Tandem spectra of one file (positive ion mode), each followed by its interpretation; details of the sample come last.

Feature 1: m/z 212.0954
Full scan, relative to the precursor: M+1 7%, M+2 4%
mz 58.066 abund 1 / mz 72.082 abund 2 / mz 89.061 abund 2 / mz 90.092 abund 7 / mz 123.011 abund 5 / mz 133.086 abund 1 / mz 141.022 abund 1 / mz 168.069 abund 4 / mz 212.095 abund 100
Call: Ion formula C7H18NO4S+; adduct and structure open. RT = 126 s Collision energy 35.
Annotated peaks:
  m/z 212.095 C7H18NO4S+ precursor
  m/z 168.069 C5H14NO3S+ loss of C2H4O
  m/z 141.022 C3H9O4S+ loss of C4H9N
  m/z 133.086 C6H13O3+ loss of CH5NOS
  m/z 123.011 C3H7O3S+ loss of C4H11NO
  m/z 90.092 C4H12NO+
  m/z 89.061 C4H9O2+
  m/z 72.082 C4H10N+
  m/z 58.066 C3H8N+

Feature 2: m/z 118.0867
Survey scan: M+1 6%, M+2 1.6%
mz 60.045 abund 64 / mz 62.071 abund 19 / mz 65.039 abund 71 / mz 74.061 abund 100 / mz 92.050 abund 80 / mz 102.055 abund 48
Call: Ion formula C5H12NO2+; adduct and structure open. RT = 157 s Collision energy 35.
Annotated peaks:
  m/z 102.055 C4H8NO2+ loss of CH4
  m/z 74.061 C3H8NO+ loss of C2H4O
  m/z 65.039 C5H5+ loss of 2 H2O + NH3
  m/z 60.045 C2H6NO+ loss of C3H6O

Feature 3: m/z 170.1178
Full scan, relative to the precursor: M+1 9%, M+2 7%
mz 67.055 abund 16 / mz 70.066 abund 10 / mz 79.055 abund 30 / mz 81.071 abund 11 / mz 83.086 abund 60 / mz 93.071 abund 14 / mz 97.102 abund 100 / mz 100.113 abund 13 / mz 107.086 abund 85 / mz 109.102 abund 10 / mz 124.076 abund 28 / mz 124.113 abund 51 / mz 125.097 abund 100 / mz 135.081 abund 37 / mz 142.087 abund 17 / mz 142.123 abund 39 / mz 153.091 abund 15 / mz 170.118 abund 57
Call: Ion formula C9H16NO2+; adduct and structure open. RT = 189 s Collision energy 35.
Annotated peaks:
  m/z 170.118 C9H16NO2+ precursor
  m/z 153.091 C9H13O2+ loss of NH3
  m/z 142.123 C8H16NO+ loss of CO
  m/z 142.087 C7H12NO2+ loss of C2H4
  m/z 135.081 C9H11O+ loss of H2O + NH3
  m/z 125.097 C8H13O+ loss of CH3NO
  m/z 124.113 C8H14N+ loss of CH2O2
  m/z 124.076 C7H10NO+ loss of C2H6O
  m/z 109.102 C8H13+ loss of CH3NO2
  m/z 107.086 C8H11+ loss of CH5NO2
  m/z 100.113 C6H14N+ loss of C3H2O2
  m/z 97.102 C7H13+ loss of C2H3NO2
  m/z 93.071 C7H9+ loss of C2H7NO2
  m/z 83.086 C6H11+ loss of C3H5NO2
  m/z 81.071 C6H9+ loss of C3H7NO2
  m/z 79.055 C6H7+ loss of C3H9NO2
  m/z 70.066 C4H8N+
  m/z 67.055 C5H7+

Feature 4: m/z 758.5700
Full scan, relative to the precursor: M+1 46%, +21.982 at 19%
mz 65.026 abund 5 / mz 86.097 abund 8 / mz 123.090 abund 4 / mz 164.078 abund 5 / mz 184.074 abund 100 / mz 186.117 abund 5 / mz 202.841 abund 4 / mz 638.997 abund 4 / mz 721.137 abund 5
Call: Lipid: PC 34:2 (C42H80NO8P, [M+H]+). Sum composition; the individual chains are not resolved. RT = 227 s Collision energy 35.
Annotated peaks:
  m/z 184.074 C5H15NO4P+
  m/z 86.097 C5H12N+

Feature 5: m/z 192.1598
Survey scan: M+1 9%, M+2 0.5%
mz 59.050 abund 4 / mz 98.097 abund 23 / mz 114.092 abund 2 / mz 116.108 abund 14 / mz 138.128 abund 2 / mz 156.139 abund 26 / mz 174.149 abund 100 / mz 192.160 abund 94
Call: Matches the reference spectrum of Triisopropanolamine. Formula C9H21NO3, ion [M+H]+, structure C(C(C)O)N(CC(C)O)CC(C)O. RT = 186 s Collision energy 35.
Annotated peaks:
  m/z 192.160 C9H22NO3+ precursor
  m/z 174.149 C9H20NO2+ loss of H2O
  m/z 156.139 C9H18NO+ loss of 2 H2O
  m/z 138.128 C9H16N+ loss of 3 H2O
  m/z 116.108 C6H14NO+ loss of C3H8O2
  m/z 114.092 C6H12NO+ loss of C3H10O2
  m/z 98.097 C6H12N+ loss of C3H10O3
  m/z 59.050 C3H7O+

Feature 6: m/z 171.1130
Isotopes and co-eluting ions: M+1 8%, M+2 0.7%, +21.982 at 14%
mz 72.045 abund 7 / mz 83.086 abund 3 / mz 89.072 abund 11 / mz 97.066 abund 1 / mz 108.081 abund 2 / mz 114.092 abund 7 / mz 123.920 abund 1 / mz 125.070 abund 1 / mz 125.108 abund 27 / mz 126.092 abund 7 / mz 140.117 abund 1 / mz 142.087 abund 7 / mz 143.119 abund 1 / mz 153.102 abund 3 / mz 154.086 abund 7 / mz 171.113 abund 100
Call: Ion formula C8H15N2O2+; adduct and structure open. RT = 76 s Collision energy 35.
Chance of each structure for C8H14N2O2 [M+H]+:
  1,5-diazecane-2,6-dione, O=C1CCCCNC(=O)CCN1 10%
  other 90%
Annotated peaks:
  m/z 171.113 C8H15N2O2+ precursor
  m/z 154.086 C8H12NO2+ loss of NH3
  m/z 153.102 C8H13N2O+ loss of H2O
  m/z 142.087 C7H12NO2+ loss of CH3N
  m/z 126.092 C7H12NO+ loss of CH3NO
  m/z 125.108 C7H13N2+ loss of CH2O2
  m/z 114.092 C6H12NO+ loss of C2H3NO
  m/z 108.081 C7H10N+ loss of CH5NO2
  m/z 89.072 C3H9N2O+ loss of C5H6O
  m/z 83.086 C6H11+ loss of C2H4N2O2
  m/z 72.045 C3H6NO+ loss of C5H9NO

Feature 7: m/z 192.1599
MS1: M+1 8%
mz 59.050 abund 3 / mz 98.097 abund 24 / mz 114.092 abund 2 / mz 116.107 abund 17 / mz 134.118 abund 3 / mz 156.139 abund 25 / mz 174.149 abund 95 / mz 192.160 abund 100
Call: Level 2: Triisopropanolamine | C9H21NO3 | [M+H]+ | CC(O)CN(CC(C)O)CC(C)O. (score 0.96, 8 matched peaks). RT = 208 s Collision energy 35.
Annotated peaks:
  m/z 192.160 C9H22NO3+ precursor
  m/z 174.149 C9H20NO2+ loss of H2O
  m/z 156.139 C9H18NO+ loss of 2 H2O
  m/z 116.107 C6H14NO+ loss of C3H8O2
  m/z 114.092 C6H12NO+ loss of C3H10O2
  m/z 98.097 C6H12N+ loss of C3H10O3
  m/z 59.050 C3H7O+

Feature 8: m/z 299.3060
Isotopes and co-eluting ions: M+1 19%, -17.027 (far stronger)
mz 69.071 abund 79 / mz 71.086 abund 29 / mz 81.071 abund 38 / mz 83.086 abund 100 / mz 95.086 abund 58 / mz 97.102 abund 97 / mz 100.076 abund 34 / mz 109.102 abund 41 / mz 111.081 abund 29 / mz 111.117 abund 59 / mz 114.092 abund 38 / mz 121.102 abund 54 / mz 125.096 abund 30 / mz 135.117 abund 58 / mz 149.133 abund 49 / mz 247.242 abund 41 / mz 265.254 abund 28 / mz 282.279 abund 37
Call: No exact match. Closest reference: FA 18:1 amide ([M+H]+ 282.2791), shifted by +17.0265 (+H3N). (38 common, 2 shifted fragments) That gives C18H39N2O+. Probably ammonia added, most simply the ammonium adduct of the same compound; the site is not known. RT = 170 s Collision energy 35.
Annotated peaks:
  m/z 282.279 C18H36NO+ loss of NH3
  m/z 149.133 C11H17+
  m/z 135.117 C10H15+
  m/z 125.096 C8H13O+
  m/z 121.102 C9H13+
  m/z 114.092 C6H12NO+
  m/z 111.117 C8H15+
  m/z 111.081 C7H11O+
  m/z 109.102 C8H13+
  m/z 100.076 C5H10NO+
  m/z 97.102 C7H13+
  m/z 95.086 C7H11+
  m/z 83.086 C6H11+
  m/z 81.071 C6H9+
  m/z 71.086 C5H11+
  m/z 69.071 C5H9+

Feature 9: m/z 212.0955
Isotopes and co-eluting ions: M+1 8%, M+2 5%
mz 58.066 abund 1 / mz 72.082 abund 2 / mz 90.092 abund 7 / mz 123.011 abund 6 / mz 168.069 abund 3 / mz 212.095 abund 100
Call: Ion formula C7H18NO4S+; adduct and structure open. Likely class: Organic sulfonic acids and derivatives. RT = 82 s Collision energy 35.
Annotated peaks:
  m/z 212.095 C7H18NO4S+ precursor
  m/z 168.069 C5H14NO3S+ loss of C2H4O
  m/z 123.011 C3H7O3S+ loss of C4H11NO
  m/z 90.092 C4H12NO+
  m/z 72.082 C4H10N+
  m/z 58.066 C3H8N+

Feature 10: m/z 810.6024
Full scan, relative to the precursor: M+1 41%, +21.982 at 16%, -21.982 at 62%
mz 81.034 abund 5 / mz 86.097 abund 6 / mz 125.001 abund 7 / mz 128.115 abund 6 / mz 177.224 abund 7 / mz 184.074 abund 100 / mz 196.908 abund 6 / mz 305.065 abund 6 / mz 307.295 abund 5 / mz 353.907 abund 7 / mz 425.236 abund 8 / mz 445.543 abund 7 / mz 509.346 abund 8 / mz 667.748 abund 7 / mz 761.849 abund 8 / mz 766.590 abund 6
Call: PC 38:4, C46H84NO8P, [M+H]+; phosphatidylcholine by its class-specific fragments. RT = 198 s Collision energy 35.
Annotated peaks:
  m/z 184.074 C5H15NO4P+
  m/z 125.001 C2H6O4P+
  m/z 86.097 C5H12N+
  m/z 81.034 C5H5O+

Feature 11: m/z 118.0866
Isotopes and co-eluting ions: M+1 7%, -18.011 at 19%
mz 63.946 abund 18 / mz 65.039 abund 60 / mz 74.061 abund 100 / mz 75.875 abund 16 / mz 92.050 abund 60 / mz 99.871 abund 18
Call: Ion formula C5H12NO2+; adduct and structure open. RT = 135 s Collision energy 35.
Annotated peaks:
  m/z 74.061 C3H8NO+ loss of C2H4O
  m/z 65.039 C5H5+ loss of 2 H2O + NH3

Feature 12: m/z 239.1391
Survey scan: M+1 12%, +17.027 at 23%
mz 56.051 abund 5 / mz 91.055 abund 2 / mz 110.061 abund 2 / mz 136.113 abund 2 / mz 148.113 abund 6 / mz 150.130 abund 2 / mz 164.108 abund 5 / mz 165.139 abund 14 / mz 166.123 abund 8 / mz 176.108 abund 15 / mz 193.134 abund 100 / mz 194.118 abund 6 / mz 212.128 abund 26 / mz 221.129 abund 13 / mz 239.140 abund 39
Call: Ion formula C12H19N2O3+; adduct and structure open. RT = 79 s Collision energy 35.
Annotated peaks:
  m/z 239.140 C12H19N2O3+ precursor
  m/z 221.129 C12H17N2O2+ loss of H2O
  m/z 212.128 C11H18NO3+ loss of HCN
  m/z 194.118 C11H16NO2+ loss of CH3NO
  m/z 193.134 C11H17N2O+ loss of CH2O2
  m/z 176.108 C11H14NO+ loss of CH5NO2
  m/z 166.123 C10H16NO+ loss of C2H3NO2
  m/z 165.139 C10H17N2+ loss of C2H2O3
  m/z 164.108 C10H14NO+ loss of C2H5NO2
  m/z 148.113 C10H14N+ loss of C2H5NO3
  m/z 56.051 C3H6N+

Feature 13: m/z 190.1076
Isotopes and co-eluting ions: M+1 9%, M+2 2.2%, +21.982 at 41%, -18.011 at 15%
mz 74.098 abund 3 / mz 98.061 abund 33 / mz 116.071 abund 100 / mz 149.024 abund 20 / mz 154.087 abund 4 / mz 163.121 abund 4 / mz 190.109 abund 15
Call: Ion formula C8H16NO4+; adduct and structure open. RT = 69 s Collision energy 35.
Annotated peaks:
  m/z 190.109 C8H16NO4+ precursor
  m/z 116.071 C5H10NO2+ loss of C3H6O2
  m/z 98.061 C5H8NO+ loss of C3H8O3

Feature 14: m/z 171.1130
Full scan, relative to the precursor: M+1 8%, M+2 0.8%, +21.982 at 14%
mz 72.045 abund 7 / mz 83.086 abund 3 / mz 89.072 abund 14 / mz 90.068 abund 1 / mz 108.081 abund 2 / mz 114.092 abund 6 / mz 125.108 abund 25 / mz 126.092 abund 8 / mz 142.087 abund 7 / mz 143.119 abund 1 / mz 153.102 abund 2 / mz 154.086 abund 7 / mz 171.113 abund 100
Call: Ion formula C8H15N2O2+; adduct and structure open. RT = 52 s Collision energy 35.
Chance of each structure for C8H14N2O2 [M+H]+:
  1,5-diazecane-2,6-dione, O=C1CCCCNC(=O)CCN1 10%
  other 90%
Annotated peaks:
  m/z 171.113 C8H15N2O2+ precursor
  m/z 154.086 C8H12NO2+ loss of NH3
  m/z 153.102 C8H13N2O+ loss of H2O
  m/z 142.087 C7H12NO2+ loss of CH3N
  m/z 126.092 C7H12NO+ loss of CH3NO
  m/z 125.108 C7H13N2+ loss of CH2O2
  m/z 114.092 C6H12NO+ loss of C2H3NO
  m/z 108.081 C7H10N+ loss of CH5NO2
  m/z 89.072 C3H9N2O+ loss of C5H6O
  m/z 83.086 C6H11+ loss of C2H4N2O2
  m/z 72.045 C3H6NO+ loss of C5H9NO

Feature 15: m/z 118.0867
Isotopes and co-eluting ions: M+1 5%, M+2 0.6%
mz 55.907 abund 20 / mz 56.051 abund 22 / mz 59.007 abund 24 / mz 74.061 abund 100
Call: Ion formula C5H12NO2+; adduct and structure open. RT = 49 s Collision energy 35.
Annotated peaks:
  m/z 74.061 C3H8NO+ loss of C2H4O
  m/z 56.051 C3H6N+ loss of C2H6O2

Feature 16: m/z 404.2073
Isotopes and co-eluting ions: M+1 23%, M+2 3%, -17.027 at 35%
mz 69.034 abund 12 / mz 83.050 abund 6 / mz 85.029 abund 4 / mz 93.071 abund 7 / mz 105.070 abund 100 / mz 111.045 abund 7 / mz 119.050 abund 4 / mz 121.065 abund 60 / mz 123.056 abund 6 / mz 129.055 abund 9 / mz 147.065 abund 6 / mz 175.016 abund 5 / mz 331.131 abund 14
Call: Ion formula C22H30NO6+; adduct and structure open. RT = 173 s Collision energy 35.
Annotated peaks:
  m/z 147.065 C6H11O4+
  m/z 129.055 C6H9O3+
  m/z 121.065 C8H9O+
  m/z 119.050 C8H7O+
  m/z 111.045 C6H7O2+
  m/z 105.070 C8H9+
  m/z 93.071 C7H9+
  m/z 83.050 C5H7O+
  m/z 69.034 C4H5O+

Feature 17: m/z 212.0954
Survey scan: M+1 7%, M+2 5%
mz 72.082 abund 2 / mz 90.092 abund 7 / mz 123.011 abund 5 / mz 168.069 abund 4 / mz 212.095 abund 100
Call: Ion formula C7H18NO4S+; adduct and structure open. RT = 208 s Collision energy 35.
Chance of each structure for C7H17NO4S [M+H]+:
  C[N+](C)(CCO)CCCS(=O)(=O)[O-] 30%
  other 70%
Annotated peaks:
  m/z 212.095 C7H18NO4S+ precursor
  m/z 168.069 C5H14NO3S+ loss of C2H4O
  m/z 123.011 C3H7O3S+ loss of C4H11NO
  m/z 90.092 C4H12NO+
  m/z 72.082 C4H10N+

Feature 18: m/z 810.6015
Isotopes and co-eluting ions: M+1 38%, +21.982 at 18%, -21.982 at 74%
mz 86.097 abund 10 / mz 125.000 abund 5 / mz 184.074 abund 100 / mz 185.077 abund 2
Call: Lipid: PC 38:4 (C46H84NO8P, [M+H]+). RT = 154 s Collision energy 35.
Annotated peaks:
  m/z 184.074 C5H15NO4P+
  m/z 125.000 C2H6O4P+
  m/z 86.097 C5H12N+

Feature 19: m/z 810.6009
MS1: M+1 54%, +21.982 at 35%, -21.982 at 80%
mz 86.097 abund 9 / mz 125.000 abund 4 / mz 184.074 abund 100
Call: PC 38:4, C46H84NO8P, [M+H]+; phosphatidylcholine by its class-specific fragments. RT = 130 s Collision energy 35.
Annotated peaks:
  m/z 184.074 C5H15NO4P+
  m/z 125.000 C2H6O4P+
  m/z 86.097 C5H12N+

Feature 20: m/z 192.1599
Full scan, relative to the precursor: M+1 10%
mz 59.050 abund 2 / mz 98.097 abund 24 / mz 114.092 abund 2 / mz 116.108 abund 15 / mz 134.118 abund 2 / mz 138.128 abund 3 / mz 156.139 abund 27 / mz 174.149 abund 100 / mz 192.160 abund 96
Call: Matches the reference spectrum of Triisopropanolamine. Formula C9H21NO3, ion [M+H]+, structure CC(O)CN(CC(C)O)CC(C)O. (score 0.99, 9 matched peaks). RT = 160 s Collision energy 35.
Annotated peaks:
  m/z 192.160 C9H22NO3+ precursor
  m/z 174.149 C9H20NO2+ loss of H2O
  m/z 156.139 C9H18NO+ loss of 2 H2O
  m/z 138.128 C9H16N+ loss of 3 H2O
  m/z 116.108 C6H14NO+ loss of C3H8O2
  m/z 114.092 C6H12NO+ loss of C3H10O2
  m/z 98.097 C6H12N+ loss of C3H10O3
  m/z 59.050 C3H7O+

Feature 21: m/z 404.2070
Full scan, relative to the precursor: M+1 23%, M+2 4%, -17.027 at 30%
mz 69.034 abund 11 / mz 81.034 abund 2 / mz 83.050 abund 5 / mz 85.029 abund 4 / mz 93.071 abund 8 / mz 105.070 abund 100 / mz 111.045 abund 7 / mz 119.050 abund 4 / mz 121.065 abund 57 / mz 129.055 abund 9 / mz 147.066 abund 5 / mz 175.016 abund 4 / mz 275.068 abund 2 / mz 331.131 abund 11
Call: C22H30NO6+; most likely C22H26O6 as [M+NH4]+. No structure assigned. RT = 135 s Collision energy 35.
Chance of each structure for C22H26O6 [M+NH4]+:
  Cc1ccc(C2OC3COC(c4ccc(C)cc4)OC3C(C(O)CO)O2)cc1 47%
  Cc1ccc(C2OCC(C(O)C(O)C3COC(c4ccc(C)cc4)O3)O2)cc1 9%
  Cc1ccccc1C1OC2COC(c3ccccc3C)OC2C(C(O)CO)O1 4%
  Cc1ccc(C2OCC(C3OC(c4ccc(C)cc4)OC3C(O)CO)O2)cc1 3%
  other 37%
Annotated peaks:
  m/z 147.066 C6H11O4+
  m/z 129.055 C6H9O3+
  m/z 121.065 C8H9O+
  m/z 119.050 C8H7O+
  m/z 111.045 C6H7O2+
  m/z 105.070 C8H9+
  m/z 93.071 C7H9+
  m/z 83.050 C5H7O+
  m/z 69.034 C4H5O+

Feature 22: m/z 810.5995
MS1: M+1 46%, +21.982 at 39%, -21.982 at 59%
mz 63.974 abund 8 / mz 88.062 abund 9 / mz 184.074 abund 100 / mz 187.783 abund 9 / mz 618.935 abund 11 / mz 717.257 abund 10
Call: Level 3: PC 38:4 | C46H84NO8P | [M+H]+. RT = 220 s Collision energy 35.
Annotated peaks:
  m/z 184.074 C5H15NO4P+

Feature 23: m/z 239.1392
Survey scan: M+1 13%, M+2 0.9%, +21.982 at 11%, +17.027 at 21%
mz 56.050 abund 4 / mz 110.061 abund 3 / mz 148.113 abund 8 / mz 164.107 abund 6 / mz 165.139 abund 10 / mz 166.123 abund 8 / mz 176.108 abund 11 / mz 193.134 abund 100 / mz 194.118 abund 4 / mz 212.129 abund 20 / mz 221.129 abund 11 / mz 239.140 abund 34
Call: Ion formula C12H19N2O3+; adduct and structure open. RT = 55 s Collision energy 35.
Chance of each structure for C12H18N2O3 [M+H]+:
  O=C(O)C1C2CNCC(C2)C2CCCC(=O)N21 4%
  2-amino-6-(2-formyl-5-methylpyrrol-1-yl)hexanoic acid, Cc1ccc(C=O)n1CCCCC(N)C(=O)O (in silico) 4%
  O=C(O)C1CC2(CN1)CC1(CCCC1)NC2=O 3%
  other 89%
Annotated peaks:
  m/z 239.140 C12H19N2O3+ precursor
  m/z 221.129 C12H17N2O2+ loss of H2O
  m/z 212.129 C11H18NO3+ loss of HCN
  m/z 194.118 C11H16NO2+ loss of CH3NO
  m/z 193.134 C11H17N2O+ loss of CH2O2
  m/z 176.108 C11H14NO+ loss of CH5NO2
  m/z 166.123 C10H16NO+ loss of C2H3NO2
  m/z 165.139 C10H17N2+ loss of C2H2O3
  m/z 164.107 C10H14NO+ loss of C2H5NO2
  m/z 148.113 C10H14N+ loss of C2H5NO3
  m/z 56.050 C3H6N+

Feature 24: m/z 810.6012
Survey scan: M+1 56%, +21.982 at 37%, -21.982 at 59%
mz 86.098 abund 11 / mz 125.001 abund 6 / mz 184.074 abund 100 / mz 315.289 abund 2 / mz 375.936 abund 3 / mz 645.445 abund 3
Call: PC 38:4, C46H84NO8P, [M+H]+; phosphatidylcholine by its class-specific fragments. RT = 176 s Collision energy 35.
Annotated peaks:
  m/z 184.074 C5H15NO4P+
  m/z 125.001 C2H6O4P+
  m/z 86.098 C5H12N+

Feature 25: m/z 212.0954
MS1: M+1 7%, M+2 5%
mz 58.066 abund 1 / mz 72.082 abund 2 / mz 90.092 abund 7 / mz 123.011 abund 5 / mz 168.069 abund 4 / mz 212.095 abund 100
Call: Ion formula C7H18NO4S+; adduct and structure open. RT = 154 s Collision energy 35.
Annotated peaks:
  m/z 212.095 C7H18NO4S+ precursor
  m/z 168.069 C5H14NO3S+ loss of C2H4O
  m/z 123.011 C3H7O3S+ loss of C4H11NO
  m/z 90.092 C4H12NO+
  m/z 72.082 C4H10N+
  m/z 58.066 C3H8N+

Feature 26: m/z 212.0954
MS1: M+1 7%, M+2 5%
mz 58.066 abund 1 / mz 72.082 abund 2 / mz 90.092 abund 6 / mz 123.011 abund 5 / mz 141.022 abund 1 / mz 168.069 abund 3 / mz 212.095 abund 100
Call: Ion formula C7H18NO4S+; adduct and structure open. RT = 185 s Collision energy 35.
Annotated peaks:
  m/z 212.095 C7H18NO4S+ precursor
  m/z 168.069 C5H14NO3S+ loss of C2H4O
  m/z 141.022 C3H9O4S+ loss of C4H9N
  m/z 123.011 C3H7O3S+ loss of C4H11NO
  m/z 90.092 C4H12NO+
  m/z 72.082 C4H10N+
  m/z 58.066 C3H8N+

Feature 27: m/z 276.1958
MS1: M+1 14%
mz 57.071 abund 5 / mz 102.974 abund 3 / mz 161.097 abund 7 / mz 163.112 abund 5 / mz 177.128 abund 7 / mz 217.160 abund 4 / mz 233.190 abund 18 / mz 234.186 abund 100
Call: Ion formula C17H26NO2+; adduct and structure open. RT = 79 s Collision energy 35.
Annotated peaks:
  m/z 234.186 C15H24NO+ loss of C2H2O
  m/z 233.190 C16H25O+ loss of HNCO
  m/z 177.128 C12H17O+ loss of C5H9NO
  m/z 163.112 C11H15O+
  m/z 161.097 C11H13O+
  m/z 57.071 C4H9+

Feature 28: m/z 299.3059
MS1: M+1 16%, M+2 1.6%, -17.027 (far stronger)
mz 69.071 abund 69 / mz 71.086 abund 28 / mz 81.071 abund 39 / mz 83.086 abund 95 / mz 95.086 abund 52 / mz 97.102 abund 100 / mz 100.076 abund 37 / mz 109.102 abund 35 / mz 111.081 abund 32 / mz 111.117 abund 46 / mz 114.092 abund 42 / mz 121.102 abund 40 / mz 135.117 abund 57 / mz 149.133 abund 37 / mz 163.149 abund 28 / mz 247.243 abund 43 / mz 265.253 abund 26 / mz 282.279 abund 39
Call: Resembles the [M+H]+ spectrum of FA 18:1 amide (m/z 282.2791); the precursor differs by +H3N. (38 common, 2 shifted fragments) Ion formula C18H39N2O+. Probably ammonia added, most simply the ammonium adduct of the same compound; the site is not known. RT = 136 s Collision energy 35.
Annotated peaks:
  m/z 282.279 C18H36NO+ loss of NH3
  m/z 163.149 C12H19+
  m/z 149.133 C11H17+
  m/z 135.117 C10H15+
  m/z 121.102 C9H13+
  m/z 114.092 C6H12NO+
  m/z 111.117 C8H15+
  m/z 111.081 C7H11O+
  m/z 109.102 C8H13+
  m/z 100.076 C5H10NO+
  m/z 97.102 C7H13+
  m/z 95.086 C7H11+
  m/z 83.086 C6H11+
  m/z 81.071 C6H9+
  m/z 71.086 C5H11+
  m/z 69.071 C5H9+

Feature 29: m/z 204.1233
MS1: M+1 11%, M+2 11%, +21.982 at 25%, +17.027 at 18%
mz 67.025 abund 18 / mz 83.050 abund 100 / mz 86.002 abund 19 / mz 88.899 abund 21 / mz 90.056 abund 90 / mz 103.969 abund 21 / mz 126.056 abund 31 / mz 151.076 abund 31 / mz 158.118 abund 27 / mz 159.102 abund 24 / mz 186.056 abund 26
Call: Ion formula C9H18NO4+; adduct and structure open. RT = 214 s Collision energy 35.
Annotated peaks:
  m/z 159.102 C8H15O3+ loss of CH3NO
  m/z 158.118 C8H16NO2+ loss of CH2O2
  m/z 151.076 C9H11O2+ loss of 2 H2O + NH3
  m/z 126.056 C6H8NO2+ loss of C3H10O2
  m/z 90.056 C3H8NO2+
  m/z 83.050 C5H7O+

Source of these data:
Organism or sample type: Mus musculus
MS platform: Thermo Q Exactive Orbitrap
This injection: genotype: Akita diabetic dam; time: embryonic day 12; treatment: 13C-glucose infusion of dam for 3 hours; health: diabetic pregnancy (hyperglycemic); material: fetal heart; chromatography: HILIC; SeQuant ZIC-HILIC (150 x 2.1mm,5um)
Project: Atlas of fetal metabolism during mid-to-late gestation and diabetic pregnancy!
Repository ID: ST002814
